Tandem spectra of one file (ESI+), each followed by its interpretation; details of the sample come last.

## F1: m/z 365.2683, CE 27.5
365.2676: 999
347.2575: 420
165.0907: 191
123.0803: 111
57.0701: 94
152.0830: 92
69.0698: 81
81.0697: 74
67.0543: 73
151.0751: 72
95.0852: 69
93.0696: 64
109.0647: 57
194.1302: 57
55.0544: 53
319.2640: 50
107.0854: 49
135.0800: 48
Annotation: Ion formula C22H37O4+; adduct and structure open.
Peaks:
- 365.2676 C22H37O4+ precursor
- 347.2575 C22H35O3+
- 194.1302 C12H18O2+•
- 165.0907 C10H13O2+
- 152.0830 C9H12O2+•
- 151.0751 C9H11O2+
- 135.0800 C9H11O+
- 123.0803 C8H11O+
- 109.0647 C7H9O+
- 107.0854 C8H11+
- 95.0852 C7H11+
- 93.0696 C7H9+
- 81.0697 C6H9+
- 69.0698 C5H9+
- 67.0543 C5H7+
- 57.0701 C4H9+
- 55.0544 C4H7+

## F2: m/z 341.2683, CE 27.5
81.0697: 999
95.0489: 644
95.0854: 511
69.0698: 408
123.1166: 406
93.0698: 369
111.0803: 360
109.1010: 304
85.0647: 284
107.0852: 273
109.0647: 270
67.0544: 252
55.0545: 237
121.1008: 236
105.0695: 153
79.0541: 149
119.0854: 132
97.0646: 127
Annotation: Likely formula C20H36O4 ([M+H]+, ion C20H37O4+).
Peaks:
- 123.1166 C9H15+
- 121.1008 C9H13+
- 119.0854 C9H11+
- 111.0803 C7H11O+
- 109.1010 C8H13+
- 109.0647 C7H9O+
- 107.0852 C8H11+
- 105.0695 C8H9+
- 97.0646 C6H9O+
- 95.0854 C7H11+
- 95.0489 C6H7O+
- 93.0698 C7H9+
- 85.0647 C5H9O+
- 81.0697 C6H9+
- 79.0541 C6H7+
- 69.0698 C5H9+
- 67.0544 C5H7+
- 55.0545 C4H7+

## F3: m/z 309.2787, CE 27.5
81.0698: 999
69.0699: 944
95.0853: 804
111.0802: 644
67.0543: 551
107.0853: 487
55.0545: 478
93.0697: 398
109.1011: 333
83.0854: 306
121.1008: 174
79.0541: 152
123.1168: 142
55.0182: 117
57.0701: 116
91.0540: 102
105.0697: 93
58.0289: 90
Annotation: Ion formula C20H37O2+; adduct and structure open.
Peaks:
- 123.1168 C9H15+
- 121.1008 C9H13+
- 111.0802 C7H11O+
- 109.1011 C8H13+
- 107.0853 C8H11+
- 105.0697 C8H9+
- 95.0853 C7H11+
- 93.0697 C7H9+
- 91.0540 C7H7+
- 83.0854 C6H11+
- 81.0698 C6H9+
- 79.0541 C6H7+
- 69.0699 C5H9+
- 67.0543 C5H7+
- 57.0701 C4H9+
- 55.0545 C4H7+
- 55.0182 C3H3O+

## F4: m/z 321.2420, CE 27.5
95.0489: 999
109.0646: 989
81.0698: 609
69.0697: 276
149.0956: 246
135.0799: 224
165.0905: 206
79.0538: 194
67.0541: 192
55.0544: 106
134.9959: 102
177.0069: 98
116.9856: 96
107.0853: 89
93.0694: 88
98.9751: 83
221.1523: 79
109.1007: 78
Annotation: Ion formula C20H33O3+; adduct and structure open.
Peaks:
- 165.0905 C10H13O2+
- 149.0956 C10H13O+
- 135.0799 C9H11O+
- 109.1007 C8H13+
- 109.0646 C7H9O+
- 107.0853 C8H11+
- 95.0489 C6H7O+
- 93.0694 C7H9+
- 81.0698 C6H9+
- 79.0538 C6H7+
- 69.0697 C5H9+
- 67.0541 C5H7+
- 55.0544 C4H7+

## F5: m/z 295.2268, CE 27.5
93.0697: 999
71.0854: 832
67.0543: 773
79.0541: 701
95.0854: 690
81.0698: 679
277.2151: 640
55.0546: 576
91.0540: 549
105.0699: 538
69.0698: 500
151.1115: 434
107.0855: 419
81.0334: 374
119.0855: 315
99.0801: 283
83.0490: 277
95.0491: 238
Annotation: Likely formula C18H30O3 ([M+H]+, ion C18H31O3+).
Peaks:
- 277.2151 C18H29O2+
- 151.1115 C10H15O+
- 119.0855 C9H11+
- 107.0855 C8H11+
- 105.0699 C8H9+
- 99.0801 C6H11O+
- 95.0854 C7H11+
- 95.0491 C6H7O+
- 93.0697 C7H9+
- 91.0540 C7H7+
- 83.0490 C5H7O+
- 81.0698 C6H9+
- 81.0334 C5H5O+
- 79.0541 C6H7+
- 71.0854 C5H11+
- 69.0698 C5H9+
- 67.0543 C5H7+
- 55.0546 C4H7+

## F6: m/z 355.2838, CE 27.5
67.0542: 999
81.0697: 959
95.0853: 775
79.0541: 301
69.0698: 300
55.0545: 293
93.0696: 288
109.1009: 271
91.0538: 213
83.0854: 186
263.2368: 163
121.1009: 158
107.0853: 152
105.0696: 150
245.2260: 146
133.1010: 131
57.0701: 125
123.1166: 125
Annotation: Tentative: MG 18:2 (C21H38O4, [M+H]+). The chain is known only by its carbons and double bonds. Compound class: monoacylglycerol.
Peaks:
- 133.1010 C10H13+
- 123.1166 C9H15+
- 121.1009 C9H13+
- 109.1009 C8H13+
- 107.0853 C8H11+
- 105.0696 C8H9+
- 95.0853 C7H11+
- 93.0696 C7H9+
- 91.0538 C7H7+
- 83.0854 C6H11+
- 81.0697 C6H9+
- 79.0541 C6H7+
- 69.0698 C5H9+
- 67.0542 C5H7+
- 57.0701 C4H9+
- 55.0545 C4H7+

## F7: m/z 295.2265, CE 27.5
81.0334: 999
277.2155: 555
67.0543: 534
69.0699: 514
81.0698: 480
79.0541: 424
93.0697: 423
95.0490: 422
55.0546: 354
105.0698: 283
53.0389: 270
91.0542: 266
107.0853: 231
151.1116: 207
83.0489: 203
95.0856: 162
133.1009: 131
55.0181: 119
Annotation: Ion formula C18H31O3+; adduct and structure open.
Peaks:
- 277.2155 C18H29O2+
- 151.1116 C10H15O+
- 133.1009 C10H13+
- 107.0853 C8H11+
- 105.0698 C8H9+
- 95.0856 C7H11+
- 95.0490 C6H7O+
- 93.0697 C7H9+
- 91.0542 C7H7+
- 83.0489 C5H7O+
- 81.0698 C6H9+
- 81.0334 C5H5O+
- 79.0541 C6H7+
- 69.0699 C5H9+
- 67.0543 C5H7+
- 55.0546 C4H7+
- 55.0181 C3H3O+
- 53.0389 C4H5+

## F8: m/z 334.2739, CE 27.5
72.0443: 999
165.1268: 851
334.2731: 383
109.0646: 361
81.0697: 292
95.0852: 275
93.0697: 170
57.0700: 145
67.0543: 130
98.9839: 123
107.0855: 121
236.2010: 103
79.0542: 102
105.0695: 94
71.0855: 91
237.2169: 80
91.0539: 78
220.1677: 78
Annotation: Ion formula C21H36NO2+; adduct and structure open.
Peaks:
- 334.2731 C21H36NO2+ precursor
- 236.2010 C15H26NO+
- 165.1268 C11H17O+
- 109.0646 C7H9O+
- 107.0855 C8H11+
- 105.0695 C8H9+
- 95.0852 C7H11+
- 93.0697 C7H9+
- 91.0539 C7H7+
- 81.0697 C6H9+
- 79.0542 C6H7+
- 72.0443 C3H6NO+
- 71.0855 C5H11+
- 67.0543 C5H7+
- 57.0700 C4H9+

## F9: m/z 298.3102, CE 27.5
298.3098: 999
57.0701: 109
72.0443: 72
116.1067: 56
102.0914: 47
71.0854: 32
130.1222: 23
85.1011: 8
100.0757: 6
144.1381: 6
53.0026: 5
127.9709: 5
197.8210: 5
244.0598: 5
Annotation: Likely formula C19H39NO ([M+H]+, ion C19H40NO+).
Peaks:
- 298.3098 C19H40NO+ precursor
- 144.1381 C8H18NO+
- 130.1222 C7H16NO+
- 116.1067 C6H14NO+
- 102.0914 C5H12NO+
- 100.0757 C5H10NO+
- 85.1011 C6H13+
- 72.0443 C3H6NO+
- 71.0854 C5H11+
- 57.0701 C4H9+
Chance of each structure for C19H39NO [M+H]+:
- 49% N-methyloctadecanamide, CCCCCCCCCCCCCCCCCC(=O)NC
- 7% nonadecanamide, CCCCCCCCCCCCCCCCCCC(N)=O
- 44% other

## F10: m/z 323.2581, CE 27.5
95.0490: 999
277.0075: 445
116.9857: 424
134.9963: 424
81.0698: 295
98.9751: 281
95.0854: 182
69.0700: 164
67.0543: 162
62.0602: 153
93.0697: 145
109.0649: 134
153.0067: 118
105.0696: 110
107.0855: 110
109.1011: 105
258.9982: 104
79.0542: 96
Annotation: Likely formula C20H34O3 ([M+H]+, ion C20H35O3+).
Peaks:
- 109.1011 C8H13+
- 109.0649 C7H9O+
- 107.0855 C8H11+
- 105.0696 C8H9+
- 95.0854 C7H11+
- 95.0490 C6H7O+
- 93.0697 C7H9+
- 81.0698 C6H9+
- 79.0542 C6H7+
- 69.0700 C5H9+
- 67.0543 C5H7+

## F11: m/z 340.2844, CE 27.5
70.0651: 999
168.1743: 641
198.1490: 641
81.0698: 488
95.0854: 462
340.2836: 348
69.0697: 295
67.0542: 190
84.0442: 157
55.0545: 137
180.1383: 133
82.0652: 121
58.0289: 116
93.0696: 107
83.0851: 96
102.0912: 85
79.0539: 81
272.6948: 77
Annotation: Ion formula C20H38NO3+; adduct and structure open.
Peaks:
- 340.2836 C20H38NO3+ precursor
- 198.1490 C11H20NO2+
- 180.1383 C11H18NO+
- 168.1743 C11H22N+
- 102.0912 C5H12NO+
- 95.0854 C7H11+
- 93.0696 C7H9+
- 84.0442 C4H6NO+
- 83.0851 C6H11+
- 82.0652 C5H8N+
- 81.0698 C6H9+
- 79.0539 C6H7+
- 70.0651 C4H8N+
- 69.0697 C5H9+
- 67.0542 C5H7+
- 58.0289 C2H4NO+
- 55.0545 C4H7+

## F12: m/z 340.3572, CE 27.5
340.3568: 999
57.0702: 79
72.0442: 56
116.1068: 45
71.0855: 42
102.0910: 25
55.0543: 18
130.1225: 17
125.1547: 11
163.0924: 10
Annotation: Likely formula C22H45NO ([M+H]+, ion C22H46NO+).
Peaks:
- 340.3568 C22H46NO+ precursor
- 130.1225 C7H16NO+
- 116.1068 C6H14NO+
- 102.0910 C5H12NO+
- 72.0442 C3H6NO+
- 71.0855 C5H11+
- 57.0702 C4H9+
- 55.0543 C4H7+
Chance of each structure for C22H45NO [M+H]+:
- 47% N,N-dimethylicosanamide, CCCCCCCCCCCCCCCCCCCC(=O)N(C)C
- 53% other

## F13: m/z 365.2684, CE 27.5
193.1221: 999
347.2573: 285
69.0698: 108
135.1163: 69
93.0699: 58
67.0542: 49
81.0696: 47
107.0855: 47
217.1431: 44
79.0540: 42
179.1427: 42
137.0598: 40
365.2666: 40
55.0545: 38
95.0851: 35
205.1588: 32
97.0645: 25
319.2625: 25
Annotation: Ion formula C22H37O4+; adduct and structure open. Likely class: Fatty Acyls.
Peaks:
- 365.2666 C22H37O4+ precursor
- 347.2573 C22H35O3+
- 217.1431 C11H21O4+
- 193.1221 C12H17O2+
- 179.1427 C12H19O+
- 137.0598 C8H9O2+
- 135.1163 C10H15+
- 107.0855 C8H11+
- 93.0699 C7H9+
- 81.0696 C6H9+
- 79.0540 C6H7+
- 69.0698 C5H9+
- 67.0542 C5H7+

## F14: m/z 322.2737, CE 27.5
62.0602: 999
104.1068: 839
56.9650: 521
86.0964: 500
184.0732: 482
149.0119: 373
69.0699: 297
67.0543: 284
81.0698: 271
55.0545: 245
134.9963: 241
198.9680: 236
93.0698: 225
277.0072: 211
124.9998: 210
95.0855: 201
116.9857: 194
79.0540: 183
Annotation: N-acylethanolamine; NAE 18:3; C20H35NO2; [M+H]+. Double-bond position and branching are not determined.
Peaks:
- 95.0855 C7H11+
- 93.0698 C7H9+
- 81.0698 C6H9+
- 79.0540 C6H7+
- 69.0699 C5H9+
- 67.0543 C5H7+
- 62.0602 C2H8NO+
- 55.0545 C4H7+

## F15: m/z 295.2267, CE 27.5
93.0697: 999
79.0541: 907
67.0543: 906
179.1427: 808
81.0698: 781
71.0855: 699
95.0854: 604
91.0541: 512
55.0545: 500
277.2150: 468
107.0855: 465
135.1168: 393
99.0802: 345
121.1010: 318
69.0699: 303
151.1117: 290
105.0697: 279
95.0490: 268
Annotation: Likely formula C18H30O3 ([M+H]+, ion C18H31O3+).
Peaks:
- 277.2150 C18H29O2+
- 179.1427 C12H19O+
- 151.1117 C10H15O+
- 135.1168 C10H15+
- 121.1010 C9H13+
- 107.0855 C8H11+
- 105.0697 C8H9+
- 99.0802 C6H11O+
- 95.0854 C7H11+
- 95.0490 C6H7O+
- 93.0697 C7H9+
- 91.0541 C7H7+
- 81.0698 C6H9+
- 79.0541 C6H7+
- 71.0855 C5H11+
- 69.0699 C5H9+
- 67.0543 C5H7+
- 55.0545 C4H7+

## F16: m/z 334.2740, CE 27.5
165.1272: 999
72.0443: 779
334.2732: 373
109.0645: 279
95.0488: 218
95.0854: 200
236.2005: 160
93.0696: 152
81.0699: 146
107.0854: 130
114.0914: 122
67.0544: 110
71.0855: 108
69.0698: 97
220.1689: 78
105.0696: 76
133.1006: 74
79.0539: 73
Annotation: Ion formula C21H36NO2+; adduct and structure open.
Peaks:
- 334.2732 C21H36NO2+ precursor
- 236.2005 C15H26NO+
- 220.1689 C14H22NO+
- 165.1272 C11H17O+
- 133.1006 C10H13+
- 114.0914 C6H12NO+
- 109.0645 C7H9O+
- 107.0854 C8H11+
- 105.0696 C8H9+
- 95.0854 C7H11+
- 95.0488 C6H7O+
- 93.0696 C7H9+
- 81.0699 C6H9+
- 79.0539 C6H7+
- 72.0443 C3H6NO+
- 71.0855 C5H11+
- 69.0698 C5H9+
- 67.0544 C5H7+

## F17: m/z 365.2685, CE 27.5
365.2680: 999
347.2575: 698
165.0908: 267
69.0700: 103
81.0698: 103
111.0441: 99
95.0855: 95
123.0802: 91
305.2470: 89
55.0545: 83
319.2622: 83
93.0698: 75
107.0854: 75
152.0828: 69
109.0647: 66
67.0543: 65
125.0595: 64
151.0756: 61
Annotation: Likely formula C22H36O4 ([M+H]+, ion C22H37O4+).
Peaks:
- 365.2680 C22H37O4+ precursor
- 347.2575 C22H35O3+
- 319.2622 C21H35O2+
- 305.2470 C20H33O2+
- 165.0908 C10H13O2+
- 151.0756 C9H11O2+
- 125.0595 C7H9O2+
- 123.0802 C8H11O+
- 111.0441 C6H7O2+
- 109.0647 C7H9O+
- 107.0854 C8H11+
- 95.0855 C7H11+
- 93.0698 C7H9+
- 81.0698 C6H9+
- 69.0700 C5H9+
- 67.0543 C5H7+
- 55.0545 C4H7+

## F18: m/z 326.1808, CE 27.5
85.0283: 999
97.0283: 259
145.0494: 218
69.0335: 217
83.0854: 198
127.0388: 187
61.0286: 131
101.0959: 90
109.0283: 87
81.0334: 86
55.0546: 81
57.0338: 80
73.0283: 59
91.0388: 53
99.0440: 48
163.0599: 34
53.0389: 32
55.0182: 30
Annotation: Likely formula C13H24O8 ([M+NH4]+, ion C13H28NO8+).
Peaks:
- 145.0494 C6H9O4+
- 127.0388 C6H7O3+
- 109.0283 C6H5O2+
- 101.0959 C6H13O+
- 99.0440 C5H7O2+
- 97.0283 C5H5O2+
- 91.0388 C3H7O3+
- 85.0283 C4H5O2+
- 83.0854 C6H11+
- 81.0334 C5H5O+
- 73.0283 C3H5O2+
- 69.0335 C4H5O+
- 61.0286 C2H5O2+
- 57.0338 C3H5O+
- 55.0546 C4H7+

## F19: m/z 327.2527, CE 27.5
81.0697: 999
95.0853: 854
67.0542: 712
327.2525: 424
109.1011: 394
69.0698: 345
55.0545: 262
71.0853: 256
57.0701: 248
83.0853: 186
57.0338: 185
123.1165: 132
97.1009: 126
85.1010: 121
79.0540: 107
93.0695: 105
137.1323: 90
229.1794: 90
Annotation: Ion formula C19H35O4+; adduct and structure open.
Peaks:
- 327.2525 C19H35O4+ precursor
- 229.1794 C13H25O3+
- 137.1323 C10H17+
- 123.1165 C9H15+
- 109.1011 C8H13+
- 97.1009 C7H13+
- 95.0853 C7H11+
- 93.0695 C7H9+
- 85.1010 C6H13+
- 83.0853 C6H11+
- 81.0697 C6H9+
- 79.0540 C6H7+
- 71.0853 C5H11+
- 69.0698 C5H9+
- 67.0542 C5H7+
- 57.0701 C4H9+
- 57.0338 C3H5O+
- 55.0545 C4H7+

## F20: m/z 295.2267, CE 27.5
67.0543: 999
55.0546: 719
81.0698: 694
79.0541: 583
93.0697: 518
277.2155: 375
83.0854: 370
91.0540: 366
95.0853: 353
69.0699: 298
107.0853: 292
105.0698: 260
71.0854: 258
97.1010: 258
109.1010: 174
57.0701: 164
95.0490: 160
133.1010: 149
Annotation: Likely formula C18H30O3 ([M+H]+, ion C18H31O3+).
Peaks:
- 277.2155 C18H29O2+
- 133.1010 C10H13+
- 109.1010 C8H13+
- 107.0853 C8H11+
- 105.0698 C8H9+
- 97.1010 C7H13+
- 95.0853 C7H11+
- 95.0490 C6H7O+
- 93.0697 C7H9+
- 91.0540 C7H7+
- 83.0854 C6H11+
- 81.0698 C6H9+
- 79.0541 C6H7+
- 71.0854 C5H11+
- 69.0699 C5H9+
- 67.0543 C5H7+
- 57.0701 C4H9+
- 55.0546 C4H7+

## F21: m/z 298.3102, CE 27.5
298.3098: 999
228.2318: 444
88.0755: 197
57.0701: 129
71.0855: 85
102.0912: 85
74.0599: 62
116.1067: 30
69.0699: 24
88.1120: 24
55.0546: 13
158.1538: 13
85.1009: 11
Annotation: Likely formula C19H39NO ([M+H]+, ion C19H40NO+). Likely class: Fatty Acyls.
Peaks:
- 298.3098 C19H40NO+ precursor
- 228.2318 C14H30NO+
- 116.1067 C6H14NO+
- 102.0912 C5H12NO+
- 88.1120 C5H14N+
- 88.0755 C4H10NO+
- 74.0599 C3H8NO+
- 71.0855 C5H11+
- 69.0699 C5H9+
- 57.0701 C4H9+

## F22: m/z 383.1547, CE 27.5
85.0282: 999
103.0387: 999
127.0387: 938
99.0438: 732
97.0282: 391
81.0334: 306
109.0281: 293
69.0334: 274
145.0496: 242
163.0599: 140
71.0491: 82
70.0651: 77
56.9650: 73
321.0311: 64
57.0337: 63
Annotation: Likely formula C15H26O11 ([M+H]+, ion C15H27O11+).
Peaks:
- 163.0599 C6H11O5+
- 145.0496 C6H9O4+
- 127.0387 C6H7O3+
- 109.0281 C6H5O2+
- 103.0387 C4H7O3+
- 99.0438 C5H7O2+
- 97.0282 C5H5O2+
- 85.0282 C4H5O2+
- 81.0334 C5H5O+
- 71.0491 C4H7O+
- 69.0334 C4H5O+
- 57.0337 C3H5O+

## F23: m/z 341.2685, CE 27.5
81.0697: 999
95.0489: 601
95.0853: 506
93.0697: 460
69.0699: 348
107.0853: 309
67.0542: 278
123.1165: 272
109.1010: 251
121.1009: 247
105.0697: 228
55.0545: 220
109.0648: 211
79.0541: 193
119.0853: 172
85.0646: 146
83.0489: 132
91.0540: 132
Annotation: Likely formula C20H36O4 ([M+H]+, ion C20H37O4+).
Peaks:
- 123.1165 C9H15+
- 121.1009 C9H13+
- 119.0853 C9H11+
- 109.1010 C8H13+
- 109.0648 C7H9O+
- 107.0853 C8H11+
- 105.0697 C8H9+
- 95.0853 C7H11+
- 95.0489 C6H7O+
- 93.0697 C7H9+
- 91.0540 C7H7+
- 85.0646 C5H9O+
- 83.0489 C5H7O+
- 81.0697 C6H9+
- 79.0541 C6H7+
- 69.0699 C5H9+
- 67.0542 C5H7+
- 55.0545 C4H7+

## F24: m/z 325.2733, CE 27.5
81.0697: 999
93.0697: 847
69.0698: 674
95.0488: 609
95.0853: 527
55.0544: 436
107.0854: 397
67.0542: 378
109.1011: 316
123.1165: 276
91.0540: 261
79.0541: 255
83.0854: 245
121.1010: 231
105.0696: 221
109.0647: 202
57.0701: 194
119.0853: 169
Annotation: Ion formula C20H37O3+; adduct and structure open.
Peaks:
- 123.1165 C9H15+
- 121.1010 C9H13+
- 119.0853 C9H11+
- 109.1011 C8H13+
- 109.0647 C7H9O+
- 107.0854 C8H11+
- 105.0696 C8H9+
- 95.0853 C7H11+
- 95.0488 C6H7O+
- 93.0697 C7H9+
- 91.0540 C7H7+
- 83.0854 C6H11+
- 81.0697 C6H9+
- 79.0541 C6H7+
- 69.0698 C5H9+
- 67.0542 C5H7+
- 57.0701 C4H9+
- 55.0544 C4H7+

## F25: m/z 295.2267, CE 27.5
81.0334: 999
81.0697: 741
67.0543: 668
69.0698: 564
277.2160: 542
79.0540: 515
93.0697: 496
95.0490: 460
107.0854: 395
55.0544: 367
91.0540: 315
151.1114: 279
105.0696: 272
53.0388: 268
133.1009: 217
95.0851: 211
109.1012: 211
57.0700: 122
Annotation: Likely formula C18H30O3 ([M+H]+, ion C18H31O3+).
Peaks:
- 277.2160 C18H29O2+
- 151.1114 C10H15O+
- 133.1009 C10H13+
- 109.1012 C8H13+
- 107.0854 C8H11+
- 105.0696 C8H9+
- 95.0851 C7H11+
- 95.0490 C6H7O+
- 93.0697 C7H9+
- 91.0540 C7H7+
- 81.0697 C6H9+
- 81.0334 C5H5O+
- 79.0540 C6H7+
- 69.0698 C5H9+
- 67.0543 C5H7+
- 57.0700 C4H9+
- 55.0544 C4H7+
- 53.0388 C4H5+

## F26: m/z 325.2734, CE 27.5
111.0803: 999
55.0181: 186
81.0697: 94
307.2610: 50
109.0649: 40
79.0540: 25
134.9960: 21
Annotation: Tentative composition C20H37O3+.
Peaks:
- 111.0803 C7H11O+
- 109.0649 C7H9O+
- 81.0697 C6H9+
- 55.0181 C3H3O+

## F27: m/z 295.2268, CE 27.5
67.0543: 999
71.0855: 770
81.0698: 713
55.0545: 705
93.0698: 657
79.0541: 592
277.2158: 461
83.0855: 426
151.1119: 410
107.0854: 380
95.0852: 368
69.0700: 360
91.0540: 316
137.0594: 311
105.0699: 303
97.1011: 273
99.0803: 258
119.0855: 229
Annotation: Likely formula C18H30O3 ([M+H]+, ion C18H31O3+).
Peaks:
- 277.2158 C18H29O2+
- 151.1119 C10H15O+
- 137.0594 C8H9O2+
- 119.0855 C9H11+
- 107.0854 C8H11+
- 105.0699 C8H9+
- 99.0803 C6H11O+
- 97.1011 C7H13+
- 95.0852 C7H11+
- 93.0698 C7H9+
- 91.0540 C7H7+
- 83.0855 C6H11+
- 81.0698 C6H9+
- 79.0541 C6H7+
- 71.0855 C5H11+
- 69.0700 C5H9+
- 67.0543 C5H7+
- 55.0545 C4H7+

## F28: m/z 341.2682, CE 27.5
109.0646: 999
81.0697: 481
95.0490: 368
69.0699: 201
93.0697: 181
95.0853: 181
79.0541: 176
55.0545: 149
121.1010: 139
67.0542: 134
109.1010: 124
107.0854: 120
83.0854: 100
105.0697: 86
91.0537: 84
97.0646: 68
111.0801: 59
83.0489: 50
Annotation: Ion formula C20H37O4+; adduct and structure open.
Peaks:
- 121.1010 C9H13+
- 111.0801 C7H11O+
- 109.1010 C8H13+
- 109.0646 C7H9O+
- 107.0854 C8H11+
- 105.0697 C8H9+
- 97.0646 C6H9O+
- 95.0853 C7H11+
- 95.0490 C6H7O+
- 93.0697 C7H9+
- 91.0537 C7H7+
- 83.0854 C6H11+
- 83.0489 C5H7O+
- 81.0697 C6H9+
- 79.0541 C6H7+
- 69.0699 C5H9+
- 67.0542 C5H7+
- 55.0545 C4H7+

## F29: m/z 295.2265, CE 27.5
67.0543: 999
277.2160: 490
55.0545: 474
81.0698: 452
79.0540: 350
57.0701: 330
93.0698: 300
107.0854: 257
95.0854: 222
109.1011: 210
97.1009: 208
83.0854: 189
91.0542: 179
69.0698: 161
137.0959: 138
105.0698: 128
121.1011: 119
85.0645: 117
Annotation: Ion formula C18H31O3+; adduct and structure open.
Peaks:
- 277.2160 C18H29O2+
- 137.0959 C9H13O+
- 121.1011 C9H13+
- 109.1011 C8H13+
- 107.0854 C8H11+
- 105.0698 C8H9+
- 97.1009 C7H13+
- 95.0854 C7H11+
- 93.0698 C7H9+
- 91.0542 C7H7+
- 85.0645 C5H9O+
- 83.0854 C6H11+
- 81.0698 C6H9+
- 79.0540 C6H7+
- 69.0698 C5H9+
- 67.0543 C5H7+
- 57.0701 C4H9+
- 55.0545 C4H7+

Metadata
Species named by the depositors: Triticum aestivum
MS platform: Q Exactive
Title: Reference metabolome of Triticum aestivum, several tissues, redundant spectra removed
